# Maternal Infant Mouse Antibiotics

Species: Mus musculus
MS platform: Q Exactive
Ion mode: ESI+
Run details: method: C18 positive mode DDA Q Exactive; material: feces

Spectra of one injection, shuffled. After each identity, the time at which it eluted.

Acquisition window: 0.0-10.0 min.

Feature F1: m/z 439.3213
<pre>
69.070 27.95% [C5H9+]
81.070 100.00% [C6H9+]
89.060 37.94%
93.070 19.74% [C7H9+]
95.086 45.14% [C7H11+]
98.072 19.86%
107.086 33.37% [C8H11+]
109.101 52.10% [C8H13+]
121.101 51.90%
123.117 30.20% [C9H15+]
133.086 20.28%
135.117 26.42% [C10H15+]
137.133 20.13% [C10H17+]
149.133 37.52% [C11H17+]
165.091 36.55% [C10H13O2+]
167.070 13.27% [C9H11O3+]
239.149 35.30%
289.181 13.75% [C18H25O3+]
</pre>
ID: The ion is C29H43O3+. Estimated probability 1.00. Eluted at 7.6 min.
Structure candidates, most likely first: CC(C)=CCCC(C)=CCCC(C)=CCCC(C)(O)CCC12OC1(C)C(=O)C(C)=C(C)C2=O as [M+H-H2O]+: 0.18; CC(C)=CCCC(C)=CCCC(C)=CCCC(C)(O)CCC1=C(C)C(=O)C2(C)OC2(C)C1=O as [M+H-H2O]+: 0.07; CC(C)=CCCC(C)=CCCC(C)=CCCC1(C)CCc2c(C=O)c(O)c(C)c(C)c2O1 as [M+H]+: 0.07; other: 0.68

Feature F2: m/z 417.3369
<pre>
57.070 19.25% [C4H9+]
69.070 9.96% [C5H9+]
71.086 12.89% [C5H11+]
81.070 5.32% [C6H9+]
83.086 8.15% [C6H11+]
85.101 7.49% [C6H13+]
95.086 4.62% [C7H11+]
97.101 7.59% [C7H13+]
137.060 8.02% [C8H9O2+]
151.075 5.13% [C9H11O2+]
152.047 8.15%
153.055 100.00% [C8H9O3+]
154.058 8.92%
163.076 5.37% [C10H11O2+]
167.070 5.00% [C9H11O3+]
179.071 8.34% [C10H11O3+]
193.086 18.13% [C11H13O3+]
207.102 6.52% [C12H15O3+]
</pre>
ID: The ion is C27H45O3+. Estimated probability 1.00. Eluted at 8.0 min.

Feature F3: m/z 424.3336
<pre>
69.070 12.71% [C5H9+]
81.070 41.87% [C6H9+]
82.074 4.21%
93.070 6.63% [C7H9+]
95.086 17.24% [C7H11+]
107.086 7.56% [C8H11+]
109.101 13.01% [C8H13+]
121.101 9.80%
123.117 5.33% [C9H15+]
135.117 6.87% [C10H15+]
149.133 6.06% [C11H17+]
164.084 25.37% [C10H12O2+•]
165.091 100.00% [C10H13O2+]
166.094 12.70%
203.107 20.61% [C13H15O2+]
205.123 15.86% [C13H17O2+]
220.146 4.58%
424.334 12.63% [precursor]
</pre>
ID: Level 4: C29H44O2+. Eluted at 7.6 min.

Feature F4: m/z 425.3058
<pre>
67.055 9.53% [C5H7+]
69.070 19.80% [C5H9+]
79.055 6.05% [C6H7+]
81.070 100.00% [C6H9+]
83.086 6.63% [C6H11+]
93.070 14.61% [C7H9+]
95.086 44.73% [C7H11+]
107.086 18.52% [C8H11+]
109.101 30.35% [C8H13+]
119.086 5.98% [C9H11+]
121.101 20.85%
123.117 14.04% [C9H15+]
135.117 15.47% [C10H15+]
137.133 11.00% [C10H17+]
149.133 15.37% [C11H17+]
167.071 66.06% [C9H11O3+]
177.164 6.29% [C13H21+]
207.102 8.79% [C12H15O3+]
</pre>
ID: The ion is C28H41O3+. Class: Prenol lipids. Estimated probability 1.00. Eluted at 7.1 min.

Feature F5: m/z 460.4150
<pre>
69.070 32.50% [C5H9+]
81.070 87.45% [C6H9+]
93.070 29.54% [C7H9+]
95.086 64.16% [C7H11+]
105.070 24.18% [C8H9+]
107.086 42.14% [C8H11+]
109.101 100.00% [C8H13+]
119.086 29.10% [C9H11+]
121.101 66.80%
123.117 29.49% [C9H15+]
127.112 22.14% [C8H15O+]
133.101 34.47% [C10H13+]
135.117 46.14% [C10H15+]
147.117 36.04% [C11H15+]
149.133 35.86% [C11H17+]
159.117 21.59% [C12H15+]
161.133 23.68% [C12H17+]
189.164 23.78% [C14H21+]
</pre>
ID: Ion C30H54NO2+, likely [M+NH4]+ of C30H50O2; structure open. Class: Prenol lipids. Estimated probability 0.95. Eluted at 7.3 min.
Structure candidates for C30H50O2 [M+NH4]+, most likely first: diepoxysqualene, CC(=CCCC=C(C)CCC=C(C)CCC1OC1(C)C)CCC=C(C)CCC1OC1(C)C: 0.20; CC(=CCCC=C(C)CCC1OC1(C)C)CCC=C(C)CCC=C(C)CCC1OC1(C)C: 0.03; other: 0.77

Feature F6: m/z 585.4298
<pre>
81.070 34.13%
93.070 56.98% [C7H9+]
95.086 41.04% [C7H11+]
105.070 50.05% [C8H9+]
107.086 63.04% [C8H11+]
109.101 26.83% [C8H13+]
119.086 100.00% [C9H11+]
121.101 56.15%
131.086 34.96% [C10H11+]
133.101 53.27% [C10H13+]
135.117 38.57% [C10H15+]
145.101 81.64% [C11H13+]
147.117 28.52% [C11H15+]
157.101 40.58% [C12H13+]
159.117 46.88% [C12H15+]
171.117 27.88% [C13H15+]
173.133 35.28% [C13H17+]
175.148 36.40% [C13H19+]
</pre>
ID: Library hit: Antheraxanthin; C40H56O3; [M+H]+; CC(C=CC=C(C)C=CC1=C(C)CC(O)CC1(C)C)=CC=CC=C(C)C=CC=C(C)C=CC12OC1(C)CC(O)CC2(C)C. Eluted at 7.1 min.

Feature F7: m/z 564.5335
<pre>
81.070 4.96% [C6H9+]
252.269 11.22% [C17H34N+]
264.269 100.00% [C18H34N+]
265.272 22.09%
282.279 16.48% [C18H36NO+]
</pre>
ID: Head-group and chain ions give ceramide: Cer 18:1;O2/18:1, C36H69NO3, [M+H]+. Eluted at 8.0 min.

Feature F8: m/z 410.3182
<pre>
69.070 10.82% [C5H9+]
81.070 34.81% [C6H9+]
93.070 8.29% [C7H9+]
95.086 20.39% [C7H11+]
107.086 10.88% [C8H11+]
109.101 21.37% [C8H13+]
121.101 14.40%
123.117 10.16% [C9H15+]
135.117 11.11% [C10H15+]
149.133 6.96% [C11H17+]
150.068 15.58% [C9H10O2+•]
151.076 100.00% [C9H11O2+]
152.079 8.22%
189.091 27.34% [C12H13O2+]
191.107 36.40% [C12H15O2+]
203.107 12.82% [C13H15O2+]
206.131 7.23%
410.318 15.39% [precursor]
</pre>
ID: The ion is best explained as C28H42O2+. Eluted at 7.5 min.

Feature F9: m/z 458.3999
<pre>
67.055 21.35% [C5H7+]
81.070 68.12% [C6H9+]
93.070 49.95% [C7H9+]
95.086 100.00% [C7H11+]
105.070 38.87% [C8H9+]
107.086 83.79% [C8H11+]
109.101 80.66% [C8H13+]
119.086 56.79% [C9H11+]
121.101 65.82%
133.101 47.56% [C10H13+]
135.117 40.11% [C10H15+]
145.101 28.88% [C11H13+]
147.117 38.92% [C11H15+]
149.133 26.05% [C11H17+]
159.117 37.87% [C12H15+]
161.133 28.81% [C12H17+]
173.133 22.27% [C13H17+]
189.164 19.75% [C14H21+]
</pre>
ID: Ion C30H52NO2+, likely [M+NH4]+ of C30H48O2; structure open. Class: Prenol lipids. Estimated probability 0.92. Eluted at 7.1 min.

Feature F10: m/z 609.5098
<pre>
55.055 19.25% [C4H7+]
67.055 46.17% [C5H7+]
69.070 15.77% [C5H9+]
81.070 100.00% [C6H9+]
83.086 20.37% [C6H11+]
93.070 18.12% [C7H9+]
95.086 81.54% [C7H11+]
97.101 22.30% [C7H13+]
107.086 22.77% [C8H11+]
109.101 56.30% [C8H13+]
119.086 20.83% [C9H11+]
121.101 39.28%
123.117 25.93% [C9H15+]
133.101 22.12% [C10H13+]
135.117 29.03% [C10H15+]
147.117 23.32% [C11H15+]
261.222 27.78% [C18H29O+]
279.232 22.88% [C18H31O2+]
</pre>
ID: The ion is C37H69O6+. This ion alone may not settle the call. Estimated probability 0.92. Eluted at 7.5 min.

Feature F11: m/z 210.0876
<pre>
83.061 5.20% [C4H7N2+]
87.044 5.96% [C4H7O2+]
97.076 7.65% [C5H9N2+]
105.034 11.22% [C7H5O+]
110.072 9.21% [C5H8N3+]
112.087 4.70% [C5H10N3+ loss of C4H2O3]
122.072 12.12% [C6H8N3+ loss of C3H4O3]
123.081 6.43% [C8H11O+ loss of CHN3O2]
124.087 18.86% [C6H10N3+ loss of C3H2O3]
136.087 5.22% [C7H10N3+ loss of C2H2O3]
149.060 18.41%
150.067 20.81% [C7H8N3O+ loss of C2H4O2]
153.091 7.12%
163.098 11.47%
164.082 5.58% [C8H10N3O+ loss of CH2O2]
165.114 10.58%
168.077 100.00% [C7H10N3O2+ loss of C2H2O]
169.080 5.76%
</pre>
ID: Tentative composition C9H12N3O3+. Estimated probability 0.85. Eluted at 7.9 min.

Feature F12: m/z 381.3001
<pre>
71.086 23.03% [C5H11+]
81.070 15.66% [C6H9+]
89.060 16.33%
95.086 13.13% [C7H11+]
99.081 14.44% [C6H11O+]
123.081 19.62% [C8H11O+]
133.102 12.84% [C10H13+]
179.143 51.12% [C12H19O+]
195.123 14.16%
251.201 28.71% [C16H27O2+]
293.212 17.27% [C18H29O3+ loss of C5H12O]
303.269 16.87% [C21H35O+ loss of C2H6O3]
331.264 80.91% [C22H35O2+ loss of CH6O2]
332.268 17.91%
349.274 100.00% [C22H37O3+ loss of CH4O]
350.278 26.29%
363.290 55.91% [C23H39O3+ loss of H2O]
364.294 14.34%
</pre>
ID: The ion is C23H41O4+. Estimated probability 0.99. Eluted at 7.6 min.

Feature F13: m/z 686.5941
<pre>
57.034 4.84% [C3H5O+]
57.070 18.46% [C4H9+]
67.055 10.41% [C5H7+]
69.070 7.37% [C5H9+]
71.086 16.56% [C5H11+]
81.070 18.10% [C6H9+]
83.086 12.38% [C6H11+]
85.101 12.59% [C6H13+]
95.086 24.01% [C7H11+]
97.101 8.53% [C7H13+]
109.101 13.61% [C8H13+]
121.101 4.95%
123.117 7.35% [C9H15+]
135.117 6.11% [C10H15+]
239.237 10.08% [C16H31O+]
257.248 4.97% [C16H33O2+]
313.274 100.00% [C19H37O3+]
314.278 21.13%
</pre>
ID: Tentative composition C40H80NO7+. Estimated probability 0.85. Eluted at 7.8 min.

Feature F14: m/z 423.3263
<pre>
69.070 29.74% [C5H9+]
81.070 100.00% [C6H9+]
93.070 16.24% [C7H9+]
95.086 64.50% [C7H11+]
107.086 26.39% [C8H11+]
109.101 66.31% [C8H13+]
119.086 18.14% [C9H11+]
121.101 46.02%
123.117 25.49% [C9H15+]
127.112 14.84% [C8H15O+]
133.101 15.20% [C10H13+]
135.117 34.81% [C10H15+]
137.133 17.70% [C10H17+]
147.117 26.81% [C11H15+]
149.133 30.13% [C11H17+]
165.091 84.52% [C10H13O2+]
189.164 18.16% [C14H21+]
205.123 15.47% [C13H17O2+]
</pre>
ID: The ion is C29H43O2+. Estimated probability 1.00. Eluted at 7.3 min.
Structure candidates, most likely first: Vatiquinone, CC(C)=CCCC(C)=CCCC(C)=CCCC(C)(O)CCC1=C(C)C(=O)C(C)=C(C)C1=O as [M+H-H2O]+: 0.30; CC(C)=CCCC(C)=CC=CC(C)=CCCC1(C)CCc2c(C)c(O)c(C)c(C)c2O1 as [M+H]+: 0.10; other: 0.60

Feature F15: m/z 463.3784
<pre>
57.070 41.33% [C4H9+]
69.070 13.67% [C5H9+]
71.086 33.50% [C5H11+]
81.070 16.21% [C6H9+]
83.086 18.46% [C6H11+]
85.101 23.93% [C6H13+]
95.086 20.92% [C7H11+]
97.101 13.67% [C7H13+]
109.065 16.49% [C7H9O+]
109.101 13.78% [C8H13+]
125.060 13.24% [C7H9O2+]
127.076 64.89% [C7H11O2+]
139.076 100.00% [C8H11O2+]
177.091 15.60% [C11H13O2+]
347.331 17.85% [C24H43O+]
445.368 22.73% [C29H49O3+ loss of H2O]
446.371 12.09%
463.379 31.15% [precursor]
</pre>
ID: The ion is C29H51O4+. Estimated probability 0.92. Eluted at 7.5 min.

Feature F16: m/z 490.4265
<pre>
57.070 9.20% [C4H9+]
69.070 6.73% [C5H9+]
83.086 6.40% [C6H11+]
85.101 4.35% [C6H13+]
89.060 7.67%
91.892 12.40%
97.101 10.27% [C7H13+]
107.071 5.25%
111.117 5.03% [C8H15+]
147.081 6.84% [C10H11O+]
165.092 19.19% [C10H13O2+]
207.102 100.00% [C12H15O3+]
208.105 18.24%
436.848 4.19%
473.399 6.68%
</pre>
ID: Tentative: alpha-TOCHOPHERYL ACETATE (C31H52O3, [M+NH4]+), c1(C)c(C)c(OC(C)=O)c(C)c2c1OC(C)(CCCC(C)CCCC(C)CCCC(C)C)CC2, or a close isomer. Branching and double-bond position are not determined by this spectrum. Eluted at 7.8 min.

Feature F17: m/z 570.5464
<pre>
57.070 15.20% [C4H9+]
60.045 62.45% [C2H6NO+]
67.055 22.92% [C5H7+]
69.070 23.61% [C5H9+]
70.066 14.90% [C4H8N+]
81.070 51.81% [C6H9+]
83.086 38.04% [C6H11+]
89.060 13.72%
95.086 46.17% [C7H11+]
97.101 24.02% [C7H13+]
109.101 30.86% [C8H13+]
266.285 66.89% [C18H36N+]
268.264 23.34% [C17H34NO+]
284.295 100.00% [C18H38NO+]
285.299 20.02%
302.306 13.93% [C18H40NO2+]
552.536 55.18% [C35H70NO3+ loss of H2O]
553.538 22.14%
</pre>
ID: Ion C35H72NO4+, likely [M+H]+ of C35H71NO4; structure open. Estimated probability 0.99. Eluted at 7.6 min.

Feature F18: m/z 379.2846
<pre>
57.070 20.25% [C4H9+]
69.070 18.44% [C5H9+]
85.065 18.35% [C5H9O+]
89.060 24.61%
93.070 13.38% [C7H9+]
97.065 13.77% [C6H9O+]
107.086 14.05% [C8H11+]
135.117 55.76% [C10H15+]
153.128 39.18% [C10H17O+]
193.122 53.37% [C12H17O2+]
195.123 27.59%
205.159 17.85% [C14H21O+]
231.160 46.29% [C12H23O4+]
263.201 100.00% [C17H27O2+]
264.204 19.31%
347.259 70.36% [C22H35O3+ loss of CH4O]
348.262 18.96%
379.285 21.79% [precursor]
</pre>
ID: Ion C23H39O4+, likely [M+H]+ of C23H38O4; structure open. Estimated probability 0.95. Eluted at 7.1 min.

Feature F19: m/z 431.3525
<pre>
57.070 22.55% [C4H9+]
69.070 6.35% [C5H9+]
71.086 17.99% [C5H11+]
81.070 7.07% [C6H9+]
83.086 6.30% [C6H11+]
85.101 8.33% [C6H13+]
95.086 8.84% [C7H11+]
97.101 7.06% [C7H13+]
119.086 7.79% [C9H11+]
151.076 25.49% [C9H11O2+]
165.055 8.48% [C9H9O3+]
165.091 18.38% [C10H13O2+]
166.063 8.04%
167.071 100.00% [C9H11O3+]
168.074 10.47%
193.086 8.86% [C11H13O3+]
207.102 13.96% [C12H15O3+]
431.353 17.31% [precursor]
</pre>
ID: The ion is C28H47O3+. Class: Prenol lipids. Estimated probability 0.99. Eluted at 8.0 min.

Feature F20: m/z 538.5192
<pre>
82.065 4.04% [C5H8N+]
252.269 9.51% [C17H34N+]
264.269 100.00% [C18H34N+]
265.272 20.09%
282.280 11.17% [C18H36NO+]
</pre>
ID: ceramide; Cer 18:1;O2/16:0; C34H67NO3; [M+H]+. Eluted at 7.9 min.

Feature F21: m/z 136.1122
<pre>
69.045 0.89%
91.054 9.74% [C7H7+ loss of C2H7N]
92.058 0.77%
95.061 3.43%
96.056 0.80%
96.068 0.97%
97.076 0.84%
107.086 0.77% [C8H11+ loss of CH3N]
108.056 0.94%
108.081 7.86% [C7H10N+ loss of C2H4]
109.076 4.06%
110.060 0.78%
110.071 2.08%
119.061 1.73%
120.045 2.62%
120.081 1.36% [C8H10N+ loss of CH4]
121.089 1.08%
136.112 100.00% [precursor]
</pre>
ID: The ion is C9H14N+. Estimated probability 0.99. Eluted at 8.2 min.

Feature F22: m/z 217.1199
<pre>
60.056 32.20%
95.061 20.18% [C5H7N2+]
110.071 37.48% [C5H8N3+]
133.076 24.04% [C8H9N2+ loss of C2H4N4]
134.072 33.15% [C7H8N3+ loss of C3H5N3]
135.067 33.30% [C6H7N4+ loss of C4H6N2]
136.087 41.65% [C7H10N3+ loss of C3H3N3]
137.082 53.47% [C6H9N4+ loss of C4H4N2]
158.071 30.98% [C9H8N3+ loss of CH5N3]
161.082 39.01% [C8H9N4+ loss of C2H4N2]
175.098 66.99% [C9H11N4+ loss of CH2N2]
176.093 52.00% [C8H10N5+ loss of C2H3N]
177.101 19.87% [C8H11N5+•]
177.114 18.74%
178.109 96.04% [C8H12N5+ loss of C2HN]
194.018 26.34%
200.093 20.07% [C10H10N5+ loss of NH3]
217.120 100.00% [precursor]
</pre>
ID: The ion is C10H13N6+. Estimated probability 0.97. Eluted at 7.7 min.

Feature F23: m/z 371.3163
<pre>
55.055 11.50% [C4H7+]
57.070 22.40% [C4H9+]
62.061 6.35%
71.086 25.56% [C5H11+]
81.070 5.94%
83.049 8.73% [C5H7O+]
83.086 4.22%
89.060 4.88%
95.086 4.06%
101.060 58.98% [C5H9O2+]
109.101 8.15%
111.044 75.05% [C6H7O2+]
112.048 5.19%
129.055 100.00% [C6H9O3+]
130.058 4.81%
147.065 86.77% [C6H11O4+]
148.069 9.60%
</pre>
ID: Tentative: Di(2-ethylhexyl) adipate (C22H42O4, [M+H]+), CCC(CCCC)COC(=O)CCCCC(=O)OCC(CC)CCCC, or a close isomer. Eluted at 7.4 min.

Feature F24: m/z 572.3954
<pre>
81.070 15.73% [C6H9+]
89.060 5.37%
93.070 8.24% [C7H9+]
95.086 13.56% [C7H11+]
107.086 5.61% [C8H11+]
109.101 13.62% [C8H13+]
119.086 5.60% [C9H11+]
121.101 11.59%
123.117 6.56% [C9H15+]
135.117 6.44% [C10H15+]
147.117 6.88% [C11H15+]
151.075 5.11% [C9H11O2+]
169.086 6.68% [C9H13O3+]
181.086 5.71% [C10H13O3+]
195.102 4.98% [C11H15O3+]
197.081 100.00% [C10H13O4+]
198.084 10.63%
237.112 9.41% [C13H17O4+]
</pre>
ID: Tentative composition C34H54NO6+. Estimated probability 0.85. Eluted at 7.1 min.

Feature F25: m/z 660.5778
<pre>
57.034 9.91% [C3H5O+]
57.070 28.39% [C4H9+]
67.055 12.36% [C5H7+]
69.070 12.21% [C5H9+]
71.086 25.49% [C5H11+]
81.070 28.96% [C6H9+]
83.086 17.48% [C6H11+]
85.101 13.72% [C6H13+]
95.086 38.89% [C7H11+]
97.101 16.08% [C7H13+]
109.101 23.34% [C8H13+]
111.117 7.99% [C8H15+]
123.117 8.73% [C9H15+]
211.206 9.49% [C14H27O+]
285.243 100.00% [C17H33O3+]
286.246 15.28%
313.274 66.26% [C19H37O3+]
314.278 8.23%
</pre>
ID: Ion C38H78NO7+, likely [M+NH4]+ of C38H74O7; structure open. Estimated probability 0.95. Eluted at 7.7 min.
